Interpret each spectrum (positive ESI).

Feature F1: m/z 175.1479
70.065 (32), 81.070 (180, C6H9+ (loss of C7H10)), 91.055 (70, C7H7+ (loss of C6H12)), 93.070 (102, C7H9+ (loss of C6H10)), 95.086 (158, C7H11+ (loss of C6H8)), 105.070 (254, C8H9+ (loss of C5H10)), 107.086 (82, C8H11+ (loss of C5H8)), 119.086 (393, C9H11+ (loss of C4H8)), 133.101 (292, C10H13+ (loss of C3H6)), 147.117 (219, C11H15+ (loss of C2H4)), 175.148 (999, precursor)
Result: Composition C13H19+; not identified further. Retention time: 5.8 min.

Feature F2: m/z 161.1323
55.055 (26, C4H7+), 67.055 (46, C5H7+ (loss of C7H10)), 69.071 (48, C5H9+ (loss of C7H8)), 79.055 (36, C6H7+ (loss of C6H10)), 81.070 (140, C6H9+ (loss of C6H8)), 91.055 (149, C7H7+ (loss of C5H10)), 93.070 (91, C7H9+ (loss of C5H8)), 95.086 (41, C7H11+ (loss of C5H6)), 105.070 (414, C8H9+ (loss of C4H8)), 106.074 (26), 107.086 (34, C8H11+ (loss of C4H6)), 117.070 (16), 119.086 (483, C9H11+ (loss of C3H6)), 120.089 (29), 133.101 (311, C10H13+ (loss of C2H4)), 134.105 (23), 143.086 (11), 159.118 (11), 161.133 (999, precursor)
Result: Composition C12H17+; not identified further. Retention time: 5.8 min.

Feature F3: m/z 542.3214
76.085 (35), 86.097 (165, C5H12N+), 95.941 (37), 104.107 (999, C5H14NO+), 142.939 (45), 146.982 (150, C2H5NaO4P+), 249.212 (47), 483.248 (342, C23H41NaO7P+ (loss of C3H9N)), 535.343 (38), 542.324 (68, precursor)
Result: C26H50NNaO7P+; most likely C26H50NO7P as [M+Na]+. No structure assigned. Retention time: 6.0 min.

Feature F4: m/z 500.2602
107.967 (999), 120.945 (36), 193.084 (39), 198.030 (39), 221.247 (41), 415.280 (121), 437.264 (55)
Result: Unassigned. Retention time: 5.8 min.

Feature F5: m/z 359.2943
67.055 (174, C5H7+), 81.071 (623, C6H9+), 83.086 (127, C6H11+), 93.070 (279, C7H9+), 95.086 (790, C7H11+), 107.086 (399, C8H11+), 109.102 (381, C8H13+), 119.086 (115, C9H11+), 121.101 (551, C9H13+), 123.117 (154, C9H15+), 133.102 (139, C10H13+), 135.117 (925, C10H15+), 147.117 (176, C11H15+), 149.133 (642, C11H17+), 161.132 (118, C12H17+), 163.148 (364, C12H19+), 177.128 (135, C12H17O+), 177.163 (149, C13H21+), 189.164 (118, C14H21+), 195.138 (278, C12H19O2+), 249.185 (118, C16H25O2+), 359.295 (999, precursor)
Result: Level 2: Lithocholic acid | C24H40O3 | [M+H-H2O]+ | CC(CCC(=O)O)C1CCC2C3CCC4CC(O)CCC4(C)C3CCC12C. Retention time: 6.6 min.

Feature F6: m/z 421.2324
58.037 (34), 73.991 (29), 94.990 (39), 101.937 (36), 143.860 (41), 146.982 (415, C2H5NaO4P+), 156.810 (35), 203.045 (110, C6H13NaO4P+), 215.177 (43), 221.056 (101, C6H15NaO5P+), 321.143 (290), 421.232 (999, precursor)
Result: C18H39NaO7P+; most likely C18H39O7P as [M+Na]+. No structure assigned. Retention time: 6.5 min.
Ranked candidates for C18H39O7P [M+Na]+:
Tri(butoxyethyl)phosphate, CCCCOCCOP(=O)(OCCOCCCC)OCCOCCCC: 0.17
not listed: 0.83

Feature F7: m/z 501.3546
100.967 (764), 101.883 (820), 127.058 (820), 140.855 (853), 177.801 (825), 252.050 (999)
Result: No confident match or formula. Retention time: 6.5 min.

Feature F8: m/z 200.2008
57.071 (67, C4H9+), 71.086 (37, C5H11+), 74.061 (33, C3H8NO+), 74.098 (26, C4H12N+), 82.084 (26), 88.076 (170, C4H10NO+), 102.092 (100, C5H12NO+ (loss of C7H14)), 116.884 (24), 139.131 (25), 175.016 (24), 200.201 (999, precursor)
Result: C12H26NO+; most likely C12H25NO as [M+H]+. No structure assigned. Retention time: 6.0 min.
Ranked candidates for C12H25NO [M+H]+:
Dodecanamide, CCCCCCCCCCCC(N)=O: 0.27
4-octylmorpholine, CCCCCCCCN1CCOCC1: 0.06
not listed: 0.67

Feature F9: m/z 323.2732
81.071 (117, C6H9+), 95.086 (129, C7H11+), 107.086 (89, C8H11+), 109.101 (125, C8H13+), 121.101 (60, C9H13+), 133.102 (52, C10H13+), 135.116 (92, C10H15+), 145.102 (54, C11H13+), 149.133 (54, C11H17+), 159.117 (110, C12H15+), 161.133 (92, C12H17+), 173.132 (50, C13H17+), 187.148 (121, C14H19+), 199.148 (87, C15H19+), 201.164 (55, C15H21+), 213.164 (195, C16H21+), 215.180 (52, C16H23+), 227.180 (80, C17H23+ (loss of C7H12)), 229.196 (56, C17H25+ (loss of C7H10)), 241.195 (52, C18H25+ (loss of C6H10)), 267.211 (54, C20H27+ (loss of C4H8)), 323.274 (999, precursor)
Result: Composition C24H35+; not identified further. Retention time: 6.6 min.

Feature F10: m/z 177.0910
58.066 (40), 81.071 (15, C6H9+ (loss of C5H4O2)), 83.013 (18, C4H3O2+ (loss of C7H10)), 91.055 (31, C7H7+ (loss of C4H6O2)), 97.029 (19, C5H5O2+ (loss of C6H8)), 109.065 (17, C7H9O+ (loss of C4H4O)), 119.049 (91, C8H7O+ (loss of C3H6O)), 121.065 (132, C8H9O+ (loss of C3H4O)), 121.101 (37, C9H13+ (loss of C2O2)), 131.086 (30, C10H11+ (loss of CH2O2)), 149.096 (207, C10H13O+ (loss of CO)), 150.098 (16), 159.080 (50, C11H11O+ (loss of H2O)), 162.068 (17), 177.091 (999, precursor)
Result: Composition C11H13O2+; not identified further. Retention time: 6.5 min.

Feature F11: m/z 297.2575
81.071 (60, C6H9+), 83.086 (44, C6H11+), 93.070 (36, C7H9+), 95.086 (89, C7H11+), 107.086 (49, C8H11+), 109.101 (71, C8H13+), 119.086 (44, C9H11+), 121.101 (54, C9H13+), 135.117 (82, C10H15+), 145.101 (41, C11H13+), 147.117 (53, C11H15+), 149.132 (55, C11H17+), 163.148 (35, C12H19+), 175.148 (40, C13H19+), 185.132 (41, C14H17+), 187.148 (70, C14H19+), 201.164 (61, C15H21+ (loss of C7H12)), 227.179 (53, C17H23+ (loss of C5H10)), 241.194 (78), 255.211 (42, C19H27+ (loss of C3H6)), 279.211 (42), 297.257 (999, precursor)
Result: Composition C22H33+; not identified further. Retention time: 5.8 min.

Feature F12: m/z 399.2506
55.055 (331, C4H7+), 57.071 (999, C4H9+ (*CCCC)), 83.086 (349, C6H11+), 95.086 (83, C7H11+), 98.985 (173, H4O4P+), 101.097 (492, C6H13O+ (*CCOCCCC)), 109.102 (89, C8H13+), 125.001 (75, C2H6O4P+), 143.010 (208, C2H8O5P+), 199.073 (883, C6H16O5P+), 290.734 (71), 299.162 (413, C12H28O6P+ (*OP(=O)(OCCOCCCC)OCCOCCCC)), 332.314 (81), 381.314 (104), 399.252 (103, precursor)
Result: C18H39O7P, seen as [M+H]+; assigned to Tri(butoxyethyl)phosphate, CCCCOCCOP(=O)(OCCOCCCC)OCCOCCCC. Retention time: 6.5 min.
Ranked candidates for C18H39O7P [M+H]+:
Tri(butoxyethyl)phosphate, CCCCOCCOP(=O)(OCCOCCCC)OCCOCCCC: 0.96
not listed: 0.04

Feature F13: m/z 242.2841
57.071 (360, C4H9+), 71.086 (346, C5H11+), 121.031 (72), 242.284 (999, precursor)
Result: Composition C16H36N+; not identified further. Retention time: 6.4 min.

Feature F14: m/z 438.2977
57.071 (25), 69.071 (23), 81.071 (21, C6H9+), 83.086 (37, C6H11+), 84.081 (102, C5H10N+), 97.102 (22, C7H13+), 98.097 (20, C6H12N+), 109.102 (29), 155.010 (90, C3H8O5P+), 266.284 (999, C18H36N+), 267.288 (110), 284.295 (494, C18H38NO+), 285.298 (32), 364.262 (67, C18H39NO4P+ (loss of C3H6O2)), 420.287 (211, C21H43NO5P+ (loss of H2O)), 421.290 (23), 438.298 (196, precursor)
Result: C21H44NO6P, seen as [M+H]+: LPE O-16:1. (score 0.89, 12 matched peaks). Retention time: 6.4 min.

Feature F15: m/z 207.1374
55.055 (83, C4H7+), 69.071 (72, C5H9+), 81.071 (52, C6H9+), 83.050 (49, C5H7O+), 91.055 (74, C7H7+), 93.070 (189, C7H9+), 95.086 (43, C7H11+), 99.045 (74, C5H7O2+), 101.060 (47, C5H9O2+), 105.070 (238, C8H9+), 107.086 (115, C8H11+), 119.086 (280, C9H11+ (loss of C4H8O2)), 133.101 (89, C10H13+ (loss of C3H6O2)), 143.085 (44, C11H11+ (loss of C2H8O2)), 145.102 (71, C11H13+ (loss of C2H6O2)), 147.081 (84, C10H11O+ (loss of C3H8O)), 147.117 (999, C11H15+ (loss of C2H4O2)), 148.120 (61), 161.132 (134, C12H17+ (loss of CH2O2)), 171.117 (69, C13H15+ (loss of 2 H2O)), 189.128 (165, C13H17O+ (loss of H2O)), 207.138 (175, precursor)
Result: Composition C13H19O2+; not identified further. Retention time: 5.8 min.

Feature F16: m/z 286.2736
56.050 (83, C3H6N+), 57.071 (57, C4H9+), 60.045 (152, C2H6NO+), 69.071 (77, C5H9+), 71.086 (54, C5H11+), 81.071 (89, C6H9+), 85.102 (49, C6H13+), 86.060 (79, C4H8NO+), 95.086 (81, C7H11+), 109.102 (57, C8H13+), 240.269 (132, C16H34N+ (loss of CH2O2)), 256.263 (426, C16H34NO+ (loss of CH2O)), 257.268 (47), 268.264 (313, C17H34NO+ (loss of H2O)), 286.274 (999, precursor)
Result: Composition C17H36NO2+; not identified further. Likely class: Organooxygen compounds. Retention time: 5.8 min.

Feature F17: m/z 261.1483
55.055 (79, C4H7+), 99.044 (371, C5H7O2+), 101.060 (192, C5H9O2+), 119.086 (132, C9H11+), 133.101 (211, C10H13+), 135.080 (114, C9H11O+), 147.080 (272, C10H11O+), 159.080 (177, C11H11O+), 161.096 (114, C11H13O+), 163.075 (102, C10H11O2+ (loss of C6H10O)), 173.096 (91, C12H13O+ (loss of C4H8O2)), 173.132 (128, C13H17+ (loss of C3H4O3)), 183.117 (176, C14H15+ (loss of C2H6O3)), 187.112 (66, C13H15O+ (loss of C3H6O2)), 197.133 (124, C15H17+ (loss of CH2O2 + H2O)), 199.112 (280, C14H15O+ (loss of C2H6O2)), 201.128 (203, C14H17O+ (loss of C2H4O2)), 215.143 (428, C15H19O+ (loss of CH2O2)), 225.127 (193, C16H17O+ (loss of 2 H2O)), 243.138 (999, C16H19O2+ (loss of H2O)), 244.142 (79), 261.150 (662, precursor)
Result: C16H21O3+; most likely C16H20O3 as [M+H]+. No structure assigned. Retention time: 5.9 min.
Ranked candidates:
CC(O)C=CC1C=CC(=O)C1=CCCCCCC(=O)O as [M+H-H2O]+: 0.06
CC=CCC1C=CC(=O)C1=CCC1CCCC(=O)O1 as [M+H]+: 0.05
not listed: 0.89

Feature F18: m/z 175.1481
63.044 (39), 69.071 (36, C5H9+), 79.055 (54, C6H7+ (loss of C7H12)), 81.070 (123, C6H9+ (loss of C7H10)), 84.968 (36), 87.916 (32), 91.055 (128, C7H7+ (loss of C6H12)), 92.901 (41), 93.070 (92, C7H9+ (loss of C6H10)), 95.086 (81, C7H11+ (loss of C6H8)), 105.070 (218, C8H9+ (loss of C5H10)), 119.086 (252, C9H11+ (loss of C4H8)), 133.101 (312, C10H13+ (loss of C3H6)), 147.117 (191, C11H15+ (loss of C2H4)), 151.938 (41), 175.148 (999, precursor)
Result: Composition C13H19+; not identified further. Retention time: 6.5 min.

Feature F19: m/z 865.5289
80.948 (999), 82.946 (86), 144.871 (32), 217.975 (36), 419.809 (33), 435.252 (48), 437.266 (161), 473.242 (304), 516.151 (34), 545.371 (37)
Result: Unassigned. Retention time: 5.8 min.

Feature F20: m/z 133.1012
52.019 (51), 86.097 (70), 89.003 (175), 91.055 (511, C7H7+ (loss of C3H6)), 92.900 (65), 98.008 (96), 105.070 (883, C8H9+ (loss of C2H4)), 123.965 (61), 131.086 (79), 133.101 (999, precursor)
Result: Composition C10H13+; not identified further. Retention time: 6.5 min.

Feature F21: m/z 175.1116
79.040 (60), 81.070 (62, C6H9+ (loss of C6H6O)), 82.992 (64), 93.071 (89, C7H9+ (loss of C5H6O)), 94.109 (74), 101.888 (61), 111.967 (71), 119.086 (154, C9H11+ (loss of C3H4O)), 133.101 (112, C10H13+ (loss of C2H2O)), 146.999 (64), 147.117 (120, C11H15+ (loss of CO)), 175.112 (999, precursor)
Result: Composition C12H15O+; not identified further. Retention time: 6.1 min.
Ranked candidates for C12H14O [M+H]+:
2-methylidenetetracyclo[6.3.0.01,5.03,7]undecan-4-one, C=C1C2C(=O)C3CC2C2CCCC132: 0.16
5-(cyclohexen-1-yl)-3-methylpent-2-en-4-ynal, CC(C#CC1=CCCCC1)=CC=O: 0.12
9-methyltricyclo[5.2.2.02,6]undeca-5,10-dien-8-one, CC1C(=O)C2C=CC1C1CCC=C21: 0.11
not listed: 0.61

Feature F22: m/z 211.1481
54.022 (13), 57.071 (18, C4H9+), 81.070 (24, C6H9+), 91.055 (21, C7H7+), 93.070 (20, C7H9+), 95.086 (16, C7H11+), 105.070 (27, C8H9+), 107.086 (15, C8H11+), 119.086 (47, C9H11+ (loss of C7H8)), 131.086 (20, C10H11+ (loss of C6H8)), 155.085 (89, C12H11+ (loss of C4H8)), 169.101 (300, C13H13+ (loss of C3H6)), 170.107 (19), 177.085 (102), 181.101 (27, C14H13+ (loss of C2H6)), 182.109 (25), 183.116 (89, C14H15+ (loss of C2H4)), 189.044 (18), 195.117 (20, C15H15+ (loss of CH4)), 196.125 (147, C15H16+•), 197.101 (72), 211.148 (999, precursor)
Result: Composition C16H19+; not identified further. Retention time: 5.8 min.

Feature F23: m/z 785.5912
81.071 (45, C6H9+), 95.086 (56, C7H11+), 107.086 (31), 109.102 (34), 121.101 (40, C9H13+), 135.117 (66, C10H15+), 147.117 (49, C11H15+), 149.133 (51, C11H17+), 161.133 (48, C12H17+), 163.148 (35), 175.148 (46, C13H19+), 195.138 (58, C12H19O2+), 215.179 (77, C16H23+), 221.153 (50, C14H21O2+), 229.195 (40), 243.211 (48, C18H27+), 247.169 (43, C16H23O2+), 275.200 (37), 321.258 (51, C24H33+), 339.268 (132, C24H35O+), 357.279 (999, C24H37O2+), 358.282 (133)
Result: Composition C48H81O8+; not identified further. Retention time: 5.7 min.
Ranked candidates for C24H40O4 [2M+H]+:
Deoxycholic acid, CC(CCC(=O)O)C1CCC2C3CCC4CC(O)CCC4(C)C3CC(O)C12C: 0.30
ChenoDeoxyCholic acid, CC(CCC(=O)O)C1CCC2C3C(O)CC4CC(O)CCC4(C)C3CCC12C: 0.13
Hyodeoxycholic acid, CC(CCC(=O)O)C1CCC2C3CC(O)C4CC(O)CCC4(C)C3CCC12C: 0.05
CC(CCC(=O)O)C1CCC2C3CCC4CC(O)CCC4(C)C3C(O)CC12C: 0.04
1beta,3alpha-Dihydroxy-5beta-cholan-24-oic Acid, CC(CCC(=O)O)C1CCC2C3CCC4CC(O)CC(O)C4(C)C3CCC12C: 0.03
not listed: 0.45

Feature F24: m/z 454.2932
57.071 (160, C4H9+), 69.071 (82, C5H9+), 71.086 (141, C5H11+), 81.071 (111, C6H9+), 83.086 (93, C6H11+), 85.102 (72, C6H13+), 87.933 (46), 95.086 (109, C7H11+), 97.102 (59, C7H13+), 109.102 (85, C8H13+), 123.117 (67, C9H15+), 163.181 (68), 220.874 (51), 269.204 (61), 277.337 (64), 301.327 (54), 313.274 (999, C19H37O3+), 401.342 (60)
Result: lysophosphatidylethanolamine; LPE 16:0; C21H44NO7P; [M+H]+. Retention time: 6.0 min.

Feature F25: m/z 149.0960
79.055 (29, C6H7+ (loss of C4H6O)), 81.070 (6), 91.055 (25, C7H7+ (loss of C3H6O)), 93.070 (128, C7H9+ (loss of C3H4O)), 95.050 (8, C6H7O+ (loss of C4H6)), 103.054 (5), 105.070 (64, C8H9+ (loss of C2H4O)), 106.078 (6), 107.086 (6), 119.086 (12, C9H11+ (loss of CH2O)), 121.029 (6), 121.101 (165, C9H13+ (loss of CO)), 122.105 (9), 123.081 (19, C8H11O+ (loss of C2H2)), 149.096 (999, precursor)
Result: Composition C10H13O+; not identified further. Retention time: 5.8 min.

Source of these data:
Sample origin: Rattus norvegicus
Instrument: Q Exactive
Extract: methanol-water methanol-water (1:1)
Material: feces
Latitude and longitude as deposited: 42.06 N, 87.67 W
Method: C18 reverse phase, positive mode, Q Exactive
Strain: Sprague Dawley
Treatment: control diet
Time: time point 4
Sleep: ad libitum
Data set: ONR Primary - Stool and Plasma
